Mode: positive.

{"id": 1, "selectedIonMz": 838.5601, "charge": "1+", "collisionEnergy": 22.5, "peakList": [[339.289,1.00,"C21H39O3+"],[339.331,0.03],[385.227,0.03],[385.273,0.59]]}
Result: Ion formula C46H81NO10P+; adduct and structure open. Class: Glycerophospholipids. It comes off at 382 s.

{"id": 2, "selectedIonMz": 354.2853, "charge": "1+", "collisionEnergy": 22.5, "peakList": [[59.049,0.06,"C3H7O+"],[87.044,0.04],[88.112,0.04],[101.097,0.03],[103.075,1.00,"C5H11O2+"],[119.071,0.03],[163.133,0.03],[175.133,0.08,"C9H19O3+"],[237.997,0.03]]}
Result: C17H40NO6+; most likely C17H36O6 as [M+NH4]+. No structure assigned. Class: Organooxygen compounds. It comes off at 384 s.
Candidates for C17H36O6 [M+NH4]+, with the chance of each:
- 0.28 CCCCOCCOCCOCOCCOCCOCCCC
- 0.72 none of these

{"id": 3, "selectedIonMz": 338.3418, "charge": "1+", "collisionEnergy": 22.5, "peakList": [[57.070,0.07,"C4H9+"],[60.081,0.93,"C3H10N+"],[64.999,0.05],[83.085,0.06,"C6H11+"],[85.101,0.06,"C6H13+"],[88.112,0.05,"C5H14N+"],[95.086,0.05,"C7H11+"],[97.065,0.05,"C6H9O+"],[97.101,0.10,"C7H13+"],[111.117,0.10,"C8H15+"],[114.092,0.06,"C6H12NO+"],[117.979,0.05],[121.101,0.05,"C9H13+"],[135.117,0.10,"C10H15+"],[303.303,0.25,"C22H39+ loss of H2O + NH3"],[311.809,0.05],[321.316,0.28,"C22H41O+ loss of NH3"],[338.342,1.00,"C22H44NO+ precursor"]]}
Result: Ion formula C22H44NO+; adduct and structure open. Possibly formed in the source. It comes off at 386 s.

{"id": 4, "selectedIonMz": 279.1591, "charge": "1+", "collisionEnergy": 22.5, "peakList": [[57.070,0.04],[149.023,1.00,"C8H5O3+"],[205.086,0.04]]}
Result: Ion formula C16H23O4+; adduct and structure open. Class: Benzene and substituted derivatives. It comes off at 387 s.
Candidates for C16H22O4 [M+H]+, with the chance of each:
- 0.44 Dibutyl phthalate, CCCCOC(=O)c1ccccc1C(=O)OCCCC
- 0.07 Diisobutyl phthalate, CC(C)COC(=O)c1ccccc1C(=O)OCC(C)C
- 0.06 Butyl isobutyl phthalate, CCCCOC(=O)c1ccccc1C(=O)OCC(C)C
- 0.04 Octyl hydrogen phthalate, CCCCCCCCOC(=O)c1ccccc1C(=O)O
- 0.39 none of these

{"id": 5, "selectedIonMz": 728.5225, "charge": "1+", "collisionEnergy": 22.5, "peakList": [[184.073,1.00,"C5H15NO4P+"],[728.523,0.05,"C40H75NO8P+ precursor"]]}
Result: [M+H]+ of PC 32:3, C40H74NO8P. It comes off at 388 s.

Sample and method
Species: Homo sapiens
Mass spectrometer: Thermo Q Exactive Orbitrap
This injection: material: HepG2 cells; time: 24 h; strain: HepG2; treatment: untreated control; method: Reversed phase; Acquity CSH C18 (100 x 2.1mm, 1.7um); variable: Control
Study: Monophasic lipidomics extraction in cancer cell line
